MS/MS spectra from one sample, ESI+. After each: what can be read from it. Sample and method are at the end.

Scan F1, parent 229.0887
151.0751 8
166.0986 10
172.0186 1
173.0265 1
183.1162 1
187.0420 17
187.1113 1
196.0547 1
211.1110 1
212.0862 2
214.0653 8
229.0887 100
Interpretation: C11H17O3S+; most likely C11H16O3S as [M+H]+. No structure assigned. (p = 0.93). RT 894 s.

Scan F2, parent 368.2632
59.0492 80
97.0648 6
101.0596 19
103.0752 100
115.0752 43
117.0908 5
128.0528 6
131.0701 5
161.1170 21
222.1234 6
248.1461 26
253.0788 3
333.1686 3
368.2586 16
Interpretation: C17H38NO7+; most likely C17H34O7 as [M+NH4]+. No structure assigned. (p = 0.95). RT 895 s.

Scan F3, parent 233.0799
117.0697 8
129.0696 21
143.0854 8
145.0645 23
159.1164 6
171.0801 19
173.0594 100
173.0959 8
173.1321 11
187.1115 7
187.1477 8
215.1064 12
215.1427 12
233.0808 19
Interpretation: Composition C13H13O4+; not identified further. (p = 0.96). RT 898 s.

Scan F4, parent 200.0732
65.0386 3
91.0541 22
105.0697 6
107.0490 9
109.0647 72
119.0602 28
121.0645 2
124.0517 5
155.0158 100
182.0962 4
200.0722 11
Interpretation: Composition C9H14NO2S+; not identified further. Likely class: Benzene and substituted derivatives. (p = 1.00). RT 900 s.

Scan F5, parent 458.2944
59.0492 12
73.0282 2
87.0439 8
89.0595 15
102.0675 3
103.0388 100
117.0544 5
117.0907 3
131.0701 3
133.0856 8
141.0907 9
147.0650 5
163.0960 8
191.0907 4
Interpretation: C20H44NO10+; most likely C20H40O10 as [M+NH4]+. No structure assigned. (p = 0.96). RT 903 s.
Ranked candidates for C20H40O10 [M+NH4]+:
  0.44 CC(C)(C)OC(=O)COCCOCCOCCOCCOCCOCCOCCO
  0.04 CCCCOC(=O)COCCOCCOCCOCCOCCOCCOCCO
  0.52 other

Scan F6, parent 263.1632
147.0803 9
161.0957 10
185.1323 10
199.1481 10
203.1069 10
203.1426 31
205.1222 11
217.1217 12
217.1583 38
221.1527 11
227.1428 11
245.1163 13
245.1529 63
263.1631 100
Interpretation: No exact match. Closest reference: parthenolide, C=C1C(=O)OC2C1CCC(C)=CCCC1(C)OC21 ([M+H]+ 249.1485), shifted by +14.0157 (+CH2). Likely C16H22O3, observed as [M+H]+. The scaffold is a hypothesis. RT 913 s.

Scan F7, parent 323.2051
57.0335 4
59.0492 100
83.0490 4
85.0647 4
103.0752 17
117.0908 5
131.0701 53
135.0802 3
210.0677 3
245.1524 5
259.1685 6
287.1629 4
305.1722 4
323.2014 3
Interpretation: C15H31O7+; most likely C15H30O7 as [M+H]+. No structure assigned. Likely class: Organooxygen compounds. (p = 0.94). RT 915 s.
Ranked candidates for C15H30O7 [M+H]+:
  0.16 CC(O)COC(C)COC(C)COC(C)COC(C)C(=O)O (in silico)
  0.03 CC(O)COC(C)COC(C)COC(C)COCCC(=O)O
  0.81 other

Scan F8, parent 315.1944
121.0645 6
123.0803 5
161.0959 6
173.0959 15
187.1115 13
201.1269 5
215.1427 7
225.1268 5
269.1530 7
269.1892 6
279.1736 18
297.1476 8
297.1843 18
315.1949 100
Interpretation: Composition C20H27O3+; not identified further. (p = 0.99). RT 915 s.

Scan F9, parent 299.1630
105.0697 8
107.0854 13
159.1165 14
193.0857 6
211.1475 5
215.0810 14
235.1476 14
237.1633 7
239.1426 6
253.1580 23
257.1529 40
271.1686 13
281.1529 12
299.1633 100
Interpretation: Composition C19H23O3+; not identified further. (p = 0.95). RT 916 s.

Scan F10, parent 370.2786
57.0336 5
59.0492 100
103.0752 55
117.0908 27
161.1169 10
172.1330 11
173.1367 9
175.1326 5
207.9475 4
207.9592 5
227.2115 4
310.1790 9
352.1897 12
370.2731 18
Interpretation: C17H40NO7+; most likely C17H36O7 as [M+NH4]+. No structure assigned. Likely class: Organooxygen compounds. (p = 0.95). RT 919 s.
Ranked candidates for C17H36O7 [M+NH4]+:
  0.10 CC(O)COC(C)COC(C)COC(C)COC(C)COCCO (in silico)
  0.03 CC(CO)OCC(C)OCC(C)OCC(C)OCC(C)OCCO (in silico)
  0.87 other

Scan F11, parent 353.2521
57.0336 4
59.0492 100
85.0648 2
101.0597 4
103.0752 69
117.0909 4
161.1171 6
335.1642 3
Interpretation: C17H37O7+; most likely C17H36O7 as [M+H]+. No structure assigned. Likely class: Organooxygen compounds. (p = 0.98). RT 929 s.
Ranked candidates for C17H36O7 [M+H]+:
  0.06 CC(O)COC(C)COC(C)COC(C)COC(C)COCCO (in silico)
  0.05 CC(CO)OCC(C)OCC(C)OCC(C)OCC(C)OCCO (in silico)
  0.89 other

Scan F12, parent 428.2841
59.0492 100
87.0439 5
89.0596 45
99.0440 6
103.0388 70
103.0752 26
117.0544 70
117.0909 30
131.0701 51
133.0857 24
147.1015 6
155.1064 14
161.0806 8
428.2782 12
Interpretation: C19H42NO9+; most likely C19H38O9 as [M+NH4]+. No structure assigned. Likely class: Carboxylic acids and derivatives. (p = 0.92). RT 931 s.
Ranked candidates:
  0.30 COCCOCCOCCOCCOCCOCCOCC(=O)OC(C)(C)C as [M+NH4]+
  0.04 COCCOCCOCCOCCOCCOCCOCCOCCOCCN as [M+H]+
  0.03 CCCCOCCOCCOCCOCCOCCOCCOCC(=O)OC as [M+NH4]+
  0.63 other

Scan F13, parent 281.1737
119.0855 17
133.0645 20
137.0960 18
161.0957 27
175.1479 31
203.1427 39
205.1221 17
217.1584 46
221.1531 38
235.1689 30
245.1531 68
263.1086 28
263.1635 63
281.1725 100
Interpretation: Composition C16H25O4+; not identified further. (p = 1.00). RT 931 s.

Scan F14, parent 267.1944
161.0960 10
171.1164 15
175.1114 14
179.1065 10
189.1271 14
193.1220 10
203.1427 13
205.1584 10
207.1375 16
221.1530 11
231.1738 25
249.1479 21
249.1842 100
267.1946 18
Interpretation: C16H27O3+; most likely C16H26O3 as [M+H]+. No structure assigned. (p = 0.84). RT 932 s.

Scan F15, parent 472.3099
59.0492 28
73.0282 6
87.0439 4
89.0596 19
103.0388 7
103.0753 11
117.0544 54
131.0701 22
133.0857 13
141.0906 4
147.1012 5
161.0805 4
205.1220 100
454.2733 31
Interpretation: C21H46NO10+; most likely C21H42O10 as [M+NH4]+. No structure assigned. (p = 0.99). RT 934 s.

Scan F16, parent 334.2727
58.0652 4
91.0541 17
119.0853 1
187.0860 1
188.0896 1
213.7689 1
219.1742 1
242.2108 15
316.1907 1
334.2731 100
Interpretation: C21H36NO2+; most likely C21H36NO2 as [M]+. No structure assigned. Likely class: Benzene and substituted derivatives. (p = 0.98). RT 935 s.
Ranked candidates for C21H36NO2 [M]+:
  0.20 C[N+](C)(CCCCCCCCCCCC(=O)O)Cc1ccccc1 (in silico)
  0.80 other

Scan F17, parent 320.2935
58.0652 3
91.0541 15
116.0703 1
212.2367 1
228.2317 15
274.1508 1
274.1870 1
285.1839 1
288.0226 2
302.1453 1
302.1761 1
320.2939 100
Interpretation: C21H38NO+; most likely C21H38NO as [M]+. No structure assigned. Likely class: Benzene and substituted derivatives. (p = 0.92). RT 940 s.
Ranked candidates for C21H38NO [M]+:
  0.48 benzyl-(12-hydroxydodecyl)-dimethylazanium, C[N+](C)(CCCCCCCCCCCCO)Cc1ccccc1
  0.12 benzyl-(2-hydroxydodecyl)-dimethylazanium, CCCCCCCCCCC(O)C[N+](C)(C)Cc1ccccc1
  0.10 benzyl-(11-hydroxydodecyl)-dimethylazanium, CC(O)CCCCCCCCCC[N+](C)(C)Cc1ccccc1
  0.30 other

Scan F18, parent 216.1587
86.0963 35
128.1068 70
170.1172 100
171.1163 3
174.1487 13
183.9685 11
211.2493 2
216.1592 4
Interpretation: C11H21NO3, seen as [M+H]+; assigned to Ethyl 3-(N-butylacetamido)propionate, CCCCN(CCC(=O)OCC)C(C)=O. Likely class: Carboxylic acids and derivatives. (p = 0.95). RT 941 s.
Ranked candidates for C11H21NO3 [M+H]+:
  0.95 Ethyl 3-(N-butylacetamido)propionate, CCCCN(CCC(=O)OCC)C(C)=O
  0.05 other

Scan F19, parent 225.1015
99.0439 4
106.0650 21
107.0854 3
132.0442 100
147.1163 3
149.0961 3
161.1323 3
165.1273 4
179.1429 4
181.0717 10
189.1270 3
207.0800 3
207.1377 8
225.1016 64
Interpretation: Composition C14H13N2O+; not identified further. (p = 1.00). RT 948 s.

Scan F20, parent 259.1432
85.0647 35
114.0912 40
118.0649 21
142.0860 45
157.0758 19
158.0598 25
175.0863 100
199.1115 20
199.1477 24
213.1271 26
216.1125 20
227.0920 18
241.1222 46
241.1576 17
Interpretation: C15H19N2O2+; most likely C15H18N2O2 as [M+H]+. No structure assigned. Likely class: Indoles and derivatives. (p = 0.97). RT 953 s.

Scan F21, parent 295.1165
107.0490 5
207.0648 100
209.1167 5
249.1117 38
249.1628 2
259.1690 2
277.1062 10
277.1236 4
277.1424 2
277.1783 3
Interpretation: C15H19O6+; most likely C15H18O6 as [M+H]+. No structure assigned. Likely class: Isocoumarans. (p = 0.97). RT 957 s.
Ranked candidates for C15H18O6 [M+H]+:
  0.34 COc1c(C)c2c(c(O)c1CCC(C)C(=O)O)C(=O)OC2
  0.11 COc1c(CCC(C)C(=O)O)c(O)c(C)c2c1C(=O)OC2
  0.55 other

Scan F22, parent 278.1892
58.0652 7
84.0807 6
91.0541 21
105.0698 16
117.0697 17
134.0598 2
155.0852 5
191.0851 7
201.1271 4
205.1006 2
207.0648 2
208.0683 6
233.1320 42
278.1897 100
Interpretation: Composition C20H24N+; not identified further. Likely class: Dibenzocycloheptenes. (p = 1.00). RT 959 s.

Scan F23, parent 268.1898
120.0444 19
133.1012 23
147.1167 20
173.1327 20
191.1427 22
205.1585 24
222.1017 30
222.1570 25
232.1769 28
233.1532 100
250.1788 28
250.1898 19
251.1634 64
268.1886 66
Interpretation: Composition C15H26NO3+; not identified further. Likely class: Prenol lipids. (p = 0.99). RT 960 s.

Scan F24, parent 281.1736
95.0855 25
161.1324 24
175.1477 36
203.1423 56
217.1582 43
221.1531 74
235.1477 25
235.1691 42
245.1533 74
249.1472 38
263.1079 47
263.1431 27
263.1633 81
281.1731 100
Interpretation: C16H25O4+; most likely C16H24O4 as [M+H]+. No structure assigned. (p = 0.80). RT 961 s.

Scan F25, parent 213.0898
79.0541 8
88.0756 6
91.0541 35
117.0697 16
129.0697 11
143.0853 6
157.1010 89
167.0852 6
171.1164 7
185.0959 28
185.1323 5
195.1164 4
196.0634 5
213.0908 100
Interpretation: Composition C14H13O2+; not identified further. (p = 0.92). RT 961 s.

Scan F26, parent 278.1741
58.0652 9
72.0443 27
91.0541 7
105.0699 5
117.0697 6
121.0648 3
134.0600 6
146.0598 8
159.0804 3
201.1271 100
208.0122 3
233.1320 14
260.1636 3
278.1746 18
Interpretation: Composition C16H24NO3+; not identified further. (p = 0.99). RT 963 s.

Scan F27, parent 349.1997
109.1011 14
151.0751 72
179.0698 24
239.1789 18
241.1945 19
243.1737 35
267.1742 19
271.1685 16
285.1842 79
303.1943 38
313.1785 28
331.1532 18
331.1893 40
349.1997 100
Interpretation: Composition C20H29O5+; not identified further. (p = 1.00). RT 964 s.

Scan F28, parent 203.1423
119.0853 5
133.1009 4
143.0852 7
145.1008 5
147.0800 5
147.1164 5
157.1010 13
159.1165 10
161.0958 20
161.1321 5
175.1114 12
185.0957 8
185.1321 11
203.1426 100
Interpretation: Composition C14H19O+; not identified further. (p = 1.00). RT 968 s.

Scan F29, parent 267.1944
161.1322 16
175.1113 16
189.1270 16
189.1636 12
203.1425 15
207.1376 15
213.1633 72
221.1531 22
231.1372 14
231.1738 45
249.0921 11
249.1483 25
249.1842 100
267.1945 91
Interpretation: Composition C16H27O3+; not identified further. (p = 1.00). RT 970 s.

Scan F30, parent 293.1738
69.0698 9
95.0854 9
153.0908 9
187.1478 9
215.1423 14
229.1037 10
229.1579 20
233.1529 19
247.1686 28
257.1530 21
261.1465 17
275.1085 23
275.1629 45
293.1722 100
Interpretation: Composition C17H25O4+; not identified further. (p = 0.99). RT 972 s.

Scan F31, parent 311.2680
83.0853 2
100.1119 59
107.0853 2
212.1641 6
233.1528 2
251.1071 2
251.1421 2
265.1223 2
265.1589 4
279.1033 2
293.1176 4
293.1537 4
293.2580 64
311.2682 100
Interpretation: C18H35N2O2+; most likely C18H34N2O2 as [M+H]+. No structure assigned. (p = 0.87). RT 977 s.
Ranked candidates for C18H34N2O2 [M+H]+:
  0.52 1,8-diazacycloicosane-9,20-dione, O=C1CCCCCCCCCCC(=O)NCCCCCCN1
  0.48 other

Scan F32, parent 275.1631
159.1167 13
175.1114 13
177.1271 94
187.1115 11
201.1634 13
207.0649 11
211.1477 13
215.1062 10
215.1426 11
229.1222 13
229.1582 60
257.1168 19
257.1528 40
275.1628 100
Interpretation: Composition C17H23O3+; not identified further. (p = 1.00). RT 983 s.

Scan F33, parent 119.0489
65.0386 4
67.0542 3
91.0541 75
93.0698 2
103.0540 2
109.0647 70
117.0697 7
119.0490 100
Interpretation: Composition C8H7O+; not identified further. (p = 1.00). RT 984 s.

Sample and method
MS platform: Q Exactive HF
Run details: extract: solid-phase extraction (HLB disk), acetonitrile/water 10:90; material: river surface water; setting: river, Luxembourg monitoring; method: LC-HRMS Q Exactive HF, positive mode
Project: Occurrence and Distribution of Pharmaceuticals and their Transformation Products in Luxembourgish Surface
